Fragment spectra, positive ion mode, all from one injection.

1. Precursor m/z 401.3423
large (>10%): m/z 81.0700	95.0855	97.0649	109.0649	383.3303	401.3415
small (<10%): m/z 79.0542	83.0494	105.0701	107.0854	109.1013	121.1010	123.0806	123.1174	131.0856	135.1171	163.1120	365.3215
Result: The ion is C27H45O2+. Estimated probability 1.00. RT 9.2 min.
Fragment ions: 79.0542 C6H7+ | 81.0700 C6H9+ | 83.0494 C5H7O+ | 95.0855 C7H11+ | 97.0649 C6H9O+ | 105.0701 C8H9+ | 107.0854 C8H11+ | 109.0649 C7H9O+ | 109.1013 C8H13+ | 123.0806 C8H11O+ | 123.1174 C9H15+ | 131.0856 C10H11+ | 135.1171 C10H15+ | 163.1120 C11H15O+ | 365.3215 C27H41+ (loss of 2 H2O) | 383.3303 C27H43O+ (loss of H2O) | 401.3415 C27H45O2+ (precursor)

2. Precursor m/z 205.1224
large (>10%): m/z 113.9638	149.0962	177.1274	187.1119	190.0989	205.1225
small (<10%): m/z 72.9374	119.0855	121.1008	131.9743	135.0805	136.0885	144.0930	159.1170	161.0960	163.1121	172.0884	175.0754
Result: Likely formula C13H16O2 ([M+H]+, ion C13H17O2+). Estimated probability 0.97. RT 9.3 min.
Fragment ions: 119.0855 C9H11+ (loss of C4H6O2) | 135.0805 C9H11O+ (loss of C4H6O) | 149.0962 C10H13O+ (loss of C3H4O) | 159.1170 C12H15+ (loss of CH2O2) | 161.0960 C11H13O+ (loss of C2H4O) | 163.1121 C11H15O+ (loss of C2H2O) | 172.0884 C12H12O+• | 175.0754 C11H11O2+ (loss of C2H6) | 177.1274 C12H17O+ (loss of CO) | 187.1119 C13H15O+ (loss of H2O) | 190.0989 C12H14O2+• | 205.1225 C13H17O2+ (precursor)
Possible structures for C13H16O2 [M+H]+ (probability): 2,5,7,8-tetramethyl-2H-chromen-6-ol, Cc1c(C)c2c(c(C)c1O)C=CC(C)O2: 0.27 | 2,2,3,5,6-pentamethyl-1-benzofuran-4-one, CC1=C(C)C(=O)C2=C(C)C(C)(C)OC2=C1: 0.04 | none of these: 0.69

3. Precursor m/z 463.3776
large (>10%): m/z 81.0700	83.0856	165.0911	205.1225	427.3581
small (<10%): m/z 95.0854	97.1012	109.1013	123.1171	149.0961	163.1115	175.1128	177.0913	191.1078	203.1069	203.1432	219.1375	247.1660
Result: Likely formula C29H50O4 ([M+H]+, ion C29H51O4+). Estimated probability 0.96. RT 9.3 min.
Fragment ions: 81.0700 C6H9+ | 83.0856 C6H11+ | 95.0854 C7H11+ | 97.1012 C7H13+ | 109.1013 C8H13+ | 123.1171 C9H15+ | 149.0961 C10H13O+ | 163.1115 C11H15O+ | 165.0911 C10H13O2+ | 175.1128 C12H15O+ | 177.0913 C11H13O2+ | 191.1078 C12H15O2+ | 203.1069 C13H15O2+ | 203.1432 C14H19O+ | 205.1225 C13H17O2+ | 219.1375 C14H19O2+ | 427.3581 C29H47O2+ (loss of 2 H2O)
Possible structures for C29H50O4 [M+H]+ (probability): Cc1c(C)c2c(c(C)c1O)CCC(C)(CCCC(C)CCCC(C)(O)CCCC(C)(C)O)O2: 0.24 | Cc1c(C)c2c(c(C)c1O)CCC(C)(CCCC(C)CC(O)CC(C)CCCC(C)(C)O)O2: 0.09 | none of these: 0.67

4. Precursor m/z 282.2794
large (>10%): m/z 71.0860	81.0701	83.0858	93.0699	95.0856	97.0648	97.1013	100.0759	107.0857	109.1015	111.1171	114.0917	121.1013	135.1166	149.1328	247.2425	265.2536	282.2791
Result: Level 3: C18H35NO | [M+H]+ | FA 18:1 amide or isomer. RT 9.3 min.
Fragment ions: 71.0860 C5H11+ | 81.0701 C6H9+ | 83.0858 C6H11+ | 93.0699 C7H9+ | 95.0856 C7H11+ | 97.1013 C7H13+ | 100.0759 C5H10NO+ | 107.0857 C8H11+ | 109.1015 C8H13+ | 111.1171 C8H15+ | 114.0917 C6H12NO+ | 135.1166 C10H15+ | 149.1328 C11H17+ | 247.2425 C18H31+ (loss of H2O + NH3) | 265.2536 C18H33O+ (loss of NH3) | 282.2791 C18H36NO+ (precursor)

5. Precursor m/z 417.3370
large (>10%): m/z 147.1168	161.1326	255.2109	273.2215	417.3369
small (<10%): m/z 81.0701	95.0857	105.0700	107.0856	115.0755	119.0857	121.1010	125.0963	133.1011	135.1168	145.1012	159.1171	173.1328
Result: Tigogenin, C27H44O3, [M+H]+, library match (level 2). SMILES CC1CCC2(OC1)OC1CC3C4CCC5CC(O)CCC5(C)C4CCC3(C)C1C2C. RT 9.4 min.
Fragment ions: 81.0701 C6H9+ | 95.0857 C7H11+ | 105.0700 C8H9+ | 107.0856 C8H11+ | 119.0857 C9H11+ | 125.0963 C8H13O+ | 133.1011 C10H13+ | 135.1168 C10H15+ | 145.1012 C11H13+ | 147.1168 C11H15+ | 159.1171 C12H15+ | 161.1326 C12H17+ | 173.1328 C13H17+ | 255.2109 C19H27+ | 273.2215 C19H29O+ | 417.3369 C27H45O3+ (precursor)

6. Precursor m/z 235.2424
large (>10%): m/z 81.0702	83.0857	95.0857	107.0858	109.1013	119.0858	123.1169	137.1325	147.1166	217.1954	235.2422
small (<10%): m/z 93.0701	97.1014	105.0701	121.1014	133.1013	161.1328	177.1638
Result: The ion is C17H31+. Class: Unsaturated hydrocarbons. Estimated probability 1.00. RT 9.5 min.
Fragment ions: 81.0702 C6H9+ | 83.0857 C6H11+ | 93.0701 C7H9+ | 95.0857 C7H11+ | 97.1014 C7H13+ | 107.0858 C8H11+ | 109.1013 C8H13+ | 123.1169 C9H15+ | 137.1325 C10H17+ (loss of C7H14) | 177.1638 C13H21+ (loss of C4H10) | 235.2422 C17H31+ (precursor)

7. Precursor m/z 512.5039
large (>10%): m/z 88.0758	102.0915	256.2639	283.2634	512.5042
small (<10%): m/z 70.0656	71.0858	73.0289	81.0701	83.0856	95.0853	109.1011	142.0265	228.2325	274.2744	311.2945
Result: The ion is C32H66NO3+. Estimated probability 0.99. RT 9.5 min.
Fragment ions: 70.0656 C4H8N+ | 71.0858 C5H11+ | 81.0701 C6H9+ | 88.0758 C4H10NO+ | 95.0853 C7H11+ | 102.0915 C5H12NO+ | 109.1011 C8H13+ | 228.2325 C14H30NO+ | 256.2639 C16H34NO+ | 274.2744 C16H36NO2+ | 283.2634 C18H35O2+ | 311.2945 C20H39O2+ | 512.5042 C32H66NO3+ (precursor)

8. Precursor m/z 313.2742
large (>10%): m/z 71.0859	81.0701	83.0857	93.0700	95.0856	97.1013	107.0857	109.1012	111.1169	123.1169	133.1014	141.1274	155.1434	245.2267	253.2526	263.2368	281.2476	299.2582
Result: The ion is C19H37O3+. Class: Fatty Acyls. Estimated probability 1.00. RT 9.5 min.
Fragment ions: 71.0859 C5H11+ | 81.0701 C6H9+ | 83.0857 C6H11+ | 93.0700 C7H9+ | 95.0856 C7H11+ | 97.1013 C7H13+ | 107.0857 C8H11+ | 109.1012 C8H13+ | 111.1169 C8H15+ | 123.1169 C9H15+ | 133.1014 C10H13+ | 141.1274 C9H17O+ | 155.1434 C10H19O+ | 245.2267 C18H29+ (loss of CH8O3) | 253.2526 C17H33O+ (loss of C2H4O2) | 263.2368 C18H31O+ (loss of CH6O2) | 281.2476 C18H33O2+ (loss of CH4O) | 299.2582 C18H35O3+ (loss of CH2)

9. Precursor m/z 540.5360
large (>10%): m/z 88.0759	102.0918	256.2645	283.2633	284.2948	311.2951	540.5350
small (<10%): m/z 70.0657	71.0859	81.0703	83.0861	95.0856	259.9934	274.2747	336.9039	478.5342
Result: The ion is C34H70NO3+. Estimated probability 0.99. RT 9.6 min.
Fragment ions: 70.0657 C4H8N+ | 71.0859 C5H11+ | 81.0703 C6H9+ | 83.0861 C6H11+ | 88.0759 C4H10NO+ | 95.0856 C7H11+ | 102.0918 C5H12NO+ | 256.2645 C16H34NO+ | 274.2747 C16H36NO2+ | 283.2633 C18H35O2+ | 284.2948 C18H38NO+ | 311.2951 C20H39O2+ | 478.5342 C33H68N+ (loss of CH2O3) | 540.5350 C34H70NO3+ (precursor)

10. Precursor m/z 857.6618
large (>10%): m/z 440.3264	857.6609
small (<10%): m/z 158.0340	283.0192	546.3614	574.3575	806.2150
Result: Not annotated. RT 9.7 min.

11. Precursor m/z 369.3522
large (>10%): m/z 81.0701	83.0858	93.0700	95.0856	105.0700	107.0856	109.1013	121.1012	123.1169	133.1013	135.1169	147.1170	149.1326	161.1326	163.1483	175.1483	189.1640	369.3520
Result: The ion is C27H45+. Estimated probability 1.00. RT 9.7 min.
Fragment ions: 81.0701 C6H9+ | 83.0858 C6H11+ | 93.0700 C7H9+ | 95.0856 C7H11+ | 105.0700 C8H9+ | 107.0856 C8H11+ | 109.1013 C8H13+ | 123.1169 C9H15+ | 133.1013 C10H13+ | 135.1169 C10H15+ | 147.1170 C11H15+ | 149.1326 C11H17+ | 161.1326 C12H17+ | 163.1483 C12H19+ | 175.1483 C13H19+ | 189.1640 C14H21+ | 369.3520 C27H45+ (precursor)

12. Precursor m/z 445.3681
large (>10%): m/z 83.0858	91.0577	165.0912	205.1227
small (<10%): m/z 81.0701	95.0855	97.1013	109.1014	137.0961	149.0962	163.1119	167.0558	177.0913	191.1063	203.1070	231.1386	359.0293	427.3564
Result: The ion is C29H49O3+. Class: Prenol lipids. Estimated probability 1.00. RT 9.8 min.
Fragment ions: 81.0701 C6H9+ | 83.0858 C6H11+ | 95.0855 C7H11+ | 97.1013 C7H13+ | 109.1014 C8H13+ | 137.0961 C9H13O+ | 149.0962 C10H13O+ | 163.1119 C11H15O+ | 165.0912 C10H13O2+ | 177.0913 C11H13O2+ | 191.1063 C12H15O2+ | 203.1070 C13H15O2+ | 205.1227 C13H17O2+ | 231.1386 C15H19O2+ | 427.3564 C29H47O2+ (loss of H2O)

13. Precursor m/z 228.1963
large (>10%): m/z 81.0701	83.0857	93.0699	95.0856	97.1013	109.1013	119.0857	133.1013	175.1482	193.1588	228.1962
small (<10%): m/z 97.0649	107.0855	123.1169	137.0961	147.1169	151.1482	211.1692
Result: The ion is C13H26NO2+. Class: Fatty Acyls. Estimated probability 1.00. RT 9.8 min.
Fragment ions: 81.0701 C6H9+ | 83.0857 C6H11+ | 93.0699 C7H9+ | 95.0856 C7H11+ | 97.0649 C6H9O+ | 97.1013 C7H13+ | 107.0855 C8H11+ | 109.1013 C8H13+ | 119.0857 C9H11+ | 123.1169 C9H15+ | 133.1013 C10H13+ (loss of C3H13NO2) | 147.1169 C11H15+ (loss of C2H11NO2) | 151.1482 C11H19+ (loss of C2H7NO2) | 175.1482 C13H19+ (loss of 2 H2O + NH3) | 193.1588 C13H21O+ (loss of H2O + NH3) | 211.1692 C13H23O2+ (loss of NH3) | 228.1962 C13H26NO2+ (precursor)

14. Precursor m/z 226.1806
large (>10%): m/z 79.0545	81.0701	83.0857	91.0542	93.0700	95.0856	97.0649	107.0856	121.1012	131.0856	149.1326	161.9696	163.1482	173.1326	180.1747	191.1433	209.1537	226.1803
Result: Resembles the [M+H-H2O]+ spectrum of Brassylic acid (O=C(O)CCCCCCCCCCCC(=O)O, m/z 227.1642); the precursor differs by +HN -O. Ion formula C13H24NO2+. Likely change: O replaced by NH (such as acid to amide). The formula is firmer than the structure. RT 9.8 min.
Fragment ions: 79.0545 C6H7+ | 81.0701 C6H9+ | 83.0857 C6H11+ | 91.0542 C7H7+ | 93.0700 C7H9+ | 95.0856 C7H11+ | 97.0649 C6H9O+ | 107.0856 C8H11+ | 131.0856 C10H11+ (loss of C3H13NO2) | 149.1326 C11H17+ (loss of C2H7NO2) | 163.1482 C12H19+ (loss of CH5NO2) | 173.1326 C13H17+ (loss of 2 H2O + NH3) | 180.1747 C12H22N+ (loss of CH2O2) | 191.1433 C13H19O+ (loss of H2O + NH3) | 209.1537 C13H21O2+ (loss of NH3) | 226.1803 C13H24NO2+ (precursor)

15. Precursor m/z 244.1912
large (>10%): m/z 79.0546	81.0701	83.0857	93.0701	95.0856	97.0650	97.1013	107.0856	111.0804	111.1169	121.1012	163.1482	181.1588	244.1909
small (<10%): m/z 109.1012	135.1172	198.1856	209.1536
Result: The ion is C13H26NO3+. Estimated probability 1.00. RT 9.9 min.
Fragment ions: 79.0546 C6H7+ | 81.0701 C6H9+ | 83.0857 C6H11+ | 93.0701 C7H9+ | 95.0856 C7H11+ | 97.0650 C6H9O+ | 97.1013 C7H13+ | 107.0856 C8H11+ | 109.1012 C8H13+ | 111.0804 C7H11O+ | 111.1169 C8H15+ | 135.1172 C10H15+ | 163.1482 C12H19+ (loss of CH7NO3) | 181.1588 C12H21O+ (loss of CH5NO2) | 198.1856 C12H24NO+ (loss of CH2O2) | 209.1536 C13H21O2+ (loss of H2O + NH3) | 244.1909 C13H26NO3+ (precursor)

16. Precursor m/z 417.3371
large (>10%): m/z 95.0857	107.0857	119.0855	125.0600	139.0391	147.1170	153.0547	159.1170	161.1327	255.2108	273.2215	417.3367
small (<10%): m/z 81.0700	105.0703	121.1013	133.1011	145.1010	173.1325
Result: Tentative: Tigogenin (C27H44O3, [M+H]+), CC1CCC2(OC1)OC1CC3C4CCC5CC(O)CCC5(C)C4CCC3(C)C1C2C, or a close isomer. RT 9.9 min.
Fragment ions: 81.0700 C6H9+ | 95.0857 C7H11+ | 105.0703 C8H9+ | 107.0857 C8H11+ | 119.0855 C9H11+ | 133.1011 C10H13+ | 145.1010 C11H13+ | 147.1170 C11H15+ | 159.1170 C12H15+ | 161.1327 C12H17+ | 173.1325 C13H17+ | 255.2108 C19H27+ | 273.2215 C19H29O+ | 417.3367 C27H45O3+ (precursor)

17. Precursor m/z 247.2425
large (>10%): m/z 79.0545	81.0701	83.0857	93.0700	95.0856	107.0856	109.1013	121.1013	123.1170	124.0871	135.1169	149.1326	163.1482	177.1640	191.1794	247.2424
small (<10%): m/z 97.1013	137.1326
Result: The ion is C18H31+. Estimated probability 1.00. RT 9.9 min.
Fragment ions: 79.0545 C6H7+ | 81.0701 C6H9+ | 83.0857 C6H11+ | 93.0700 C7H9+ | 95.0856 C7H11+ | 97.1013 C7H13+ | 107.0856 C8H11+ | 109.1013 C8H13+ | 123.1170 C9H15+ | 135.1169 C10H15+ | 137.1326 C10H17+ | 149.1326 C11H17+ (loss of C7H14) | 163.1482 C12H19+ (loss of C6H12) | 177.1640 C13H21+ (loss of C5H10) | 191.1794 C14H23+ (loss of C4H8) | 247.2424 C18H31+ (precursor)

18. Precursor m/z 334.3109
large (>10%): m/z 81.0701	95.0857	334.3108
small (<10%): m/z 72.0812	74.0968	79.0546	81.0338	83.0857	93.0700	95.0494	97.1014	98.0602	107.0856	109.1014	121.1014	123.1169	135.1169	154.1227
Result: The ion is C22H40NO+. Estimated probability 1.00. RT 10.0 min.
Fragment ions: 72.0812 C4H10N+ | 74.0968 C4H12N+ | 79.0546 C6H7+ | 81.0338 C5H5O+ | 81.0701 C6H9+ | 83.0857 C6H11+ | 93.0700 C7H9+ | 95.0494 C6H7O+ | 95.0857 C7H11+ | 97.1014 C7H13+ | 98.0602 C5H8NO+ | 107.0856 C8H11+ | 109.1014 C8H13+ | 123.1169 C9H15+ | 135.1169 C10H15+ | 154.1227 C9H16NO+ | 334.3108 C22H40NO+ (precursor)

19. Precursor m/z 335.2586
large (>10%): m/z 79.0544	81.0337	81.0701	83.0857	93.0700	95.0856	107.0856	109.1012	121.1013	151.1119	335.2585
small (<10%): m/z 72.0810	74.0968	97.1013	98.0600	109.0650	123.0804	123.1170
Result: The ion is C21H35O3+. Estimated probability 1.00. RT 10.0 min.
Fragment ions: 79.0544 C6H7+ | 81.0337 C5H5O+ | 81.0701 C6H9+ | 83.0857 C6H11+ | 93.0700 C7H9+ | 95.0856 C7H11+ | 97.1013 C7H13+ | 107.0856 C8H11+ | 109.0650 C7H9O+ | 109.1012 C8H13+ | 123.0804 C8H11O+ | 123.1170 C9H15+ | 151.1119 C10H15O+ | 335.2585 C21H35O3+ (precursor)

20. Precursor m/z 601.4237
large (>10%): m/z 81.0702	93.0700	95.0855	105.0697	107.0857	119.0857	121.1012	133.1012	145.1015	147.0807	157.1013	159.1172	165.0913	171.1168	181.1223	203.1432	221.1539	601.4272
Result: The ion is C40H57O4+. Class: Prenol lipids. Estimated probability 1.00. RT 10.2 min.
Fragment ions: 81.0702 C6H9+ | 93.0700 C7H9+ | 95.0855 C7H11+ | 105.0697 C8H9+ | 107.0857 C8H11+ | 119.0857 C9H11+ | 133.1012 C10H13+ | 145.1015 C11H13+ | 147.0807 C10H11O+ | 157.1013 C12H13+ | 159.1172 C12H15+ | 165.0913 C10H13O2+ | 171.1168 C13H15+ | 181.1223 C11H17O2+ | 203.1432 C14H19O+ | 221.1539 C14H21O2+ | 601.4272 C40H57O4+ (precursor)

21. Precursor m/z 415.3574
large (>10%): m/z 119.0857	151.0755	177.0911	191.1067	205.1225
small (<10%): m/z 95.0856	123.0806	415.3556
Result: Ion formula probably C28H47O2+. Estimated probability 0.87. RT 10.3 min.
Fragment ions: 119.0857 C9H11+ | 123.0806 C8H11O+ | 151.0755 C9H11O2+ | 177.0911 C11H13O2+ | 191.1067 C12H15O2+ | 205.1225 C13H17O2+ | 415.3556 C28H47O2+ (precursor)

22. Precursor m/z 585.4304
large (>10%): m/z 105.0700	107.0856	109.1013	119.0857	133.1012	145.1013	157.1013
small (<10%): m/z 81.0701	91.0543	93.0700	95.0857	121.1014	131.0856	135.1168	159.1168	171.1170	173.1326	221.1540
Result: C40H56O3, [M+H]+: Antheraxanthin or an isomer (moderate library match). CC(C=CC=C(C)C=CC1=C(C)CC(O)CC1(C)C)=CC=CC=C(C)C=CC=C(C)C=CC12OC1(C)CC(O)CC2(C)C. RT 10.3 min.
Fragment ions: 93.0700 C7H9+ | 95.0857 C7H11+ | 105.0700 C8H9+ | 107.0856 C8H11+ | 109.1013 C8H13+ | 119.0857 C9H11+ | 131.0856 C10H11+ | 133.1012 C10H13+ | 135.1168 C10H15+ | 145.1013 C11H13+ | 157.1013 C12H13+ | 159.1168 C12H15+ | 171.1170 C13H15+ | 173.1326 C13H17+ | 221.1540 C14H21O2+

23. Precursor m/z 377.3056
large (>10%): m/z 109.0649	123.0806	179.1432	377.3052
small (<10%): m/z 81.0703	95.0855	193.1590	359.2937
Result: Ion formula probably C24H41O3+. Estimated probability 0.84. RT 10.4 min.
Fragment ions: 81.0703 C6H9+ | 95.0855 C7H11+ | 109.0649 C7H9O+ | 123.0806 C8H11O+ | 179.1432 C12H19O+ | 377.3052 C24H41O3+ (precursor)

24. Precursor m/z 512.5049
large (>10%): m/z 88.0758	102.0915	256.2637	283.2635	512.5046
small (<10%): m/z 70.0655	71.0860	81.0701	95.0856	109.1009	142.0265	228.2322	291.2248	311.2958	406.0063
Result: The ion is C32H66NO3+. Estimated probability 0.99. RT 10.5 min.
Fragment ions: 70.0655 C4H8N+ | 71.0860 C5H11+ | 81.0701 C6H9+ | 88.0758 C4H10NO+ | 95.0856 C7H11+ | 102.0915 C5H12NO+ | 109.1009 C8H13+ | 228.2322 C14H30NO+ | 256.2637 C16H34NO+ | 283.2635 C18H35O2+ | 311.2958 C20H39O2+ | 512.5046 C32H66NO3+ (precursor)

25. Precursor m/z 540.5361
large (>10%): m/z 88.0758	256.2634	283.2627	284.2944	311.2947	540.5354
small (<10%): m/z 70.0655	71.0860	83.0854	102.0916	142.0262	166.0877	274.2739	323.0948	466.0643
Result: The ion is C34H70NO3+. Estimated probability 0.99. RT 10.6 min.
Fragment ions: 70.0655 C4H8N+ | 71.0860 C5H11+ | 83.0854 C6H11+ | 88.0758 C4H10NO+ | 102.0916 C5H12NO+ | 256.2634 C16H34NO+ | 274.2739 C16H36NO2+ | 283.2627 C18H35O2+ | 284.2944 C18H38NO+ | 311.2947 C20H39O2+ | 540.5354 C34H70NO3+ (precursor)

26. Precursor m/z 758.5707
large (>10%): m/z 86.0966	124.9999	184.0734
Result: Lipid: PC 34:2 (C42H80NO8P, [M+H]+). RT 10.7 min.
Fragment ions: 86.0966 C5H12N+ | 124.9999 C2H6O4P+ | 184.0734 C5H15NO4P+

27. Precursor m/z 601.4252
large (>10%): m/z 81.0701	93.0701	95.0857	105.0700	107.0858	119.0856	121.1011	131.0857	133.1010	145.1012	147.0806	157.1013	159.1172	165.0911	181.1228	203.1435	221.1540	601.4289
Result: The ion is C40H57O4+. Estimated probability 1.00. RT 10.8 min.
Fragment ions: 81.0701 C6H9+ | 93.0701 C7H9+ | 95.0857 C7H11+ | 105.0700 C8H9+ | 107.0858 C8H11+ | 119.0856 C9H11+ | 131.0857 C10H11+ | 133.1010 C10H13+ | 145.1012 C11H13+ | 147.0806 C10H11O+ | 157.1013 C12H13+ | 159.1172 C12H15+ | 165.0911 C10H13O2+ | 181.1228 C11H17O2+ | 203.1435 C14H19O+ | 221.1540 C14H21O2+ | 601.4289 C40H57O4+ (precursor)

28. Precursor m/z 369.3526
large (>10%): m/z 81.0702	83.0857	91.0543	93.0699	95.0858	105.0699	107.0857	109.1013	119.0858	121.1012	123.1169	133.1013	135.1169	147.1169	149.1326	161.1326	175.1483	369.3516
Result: The ion is C27H45+. Class: Steroids and steroid derivatives. Estimated probability 1.00. RT 10.8 min.
Fragment ions: 81.0702 C6H9+ | 83.0857 C6H11+ | 91.0543 C7H7+ | 93.0699 C7H9+ | 95.0858 C7H11+ | 105.0699 C8H9+ | 107.0857 C8H11+ | 109.1013 C8H13+ | 119.0858 C9H11+ | 123.1169 C9H15+ | 133.1013 C10H13+ | 135.1169 C10H15+ | 147.1169 C11H15+ | 149.1326 C11H17+ | 161.1326 C12H17+ | 175.1483 C13H19+ | 369.3516 C27H45+ (precursor)

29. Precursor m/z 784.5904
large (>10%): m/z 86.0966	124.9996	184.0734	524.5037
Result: No confident match or formula. RT 10.8 min.

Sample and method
Organisms in the study include: Homo sapiens, Solanum lycopersicum
MS platform: Q Exactive
Preparation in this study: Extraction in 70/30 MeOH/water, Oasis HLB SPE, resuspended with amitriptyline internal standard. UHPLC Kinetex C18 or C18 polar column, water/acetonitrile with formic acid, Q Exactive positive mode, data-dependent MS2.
Group: mixture percent fecal 1_fecal 2_tomato_serum: 0_50_0_50
Material: mixture of extracts
Method: C18-RTshift chromatography, positive mode, Q Exactive
Extract: 70/30 methanol/water, SPE
Project: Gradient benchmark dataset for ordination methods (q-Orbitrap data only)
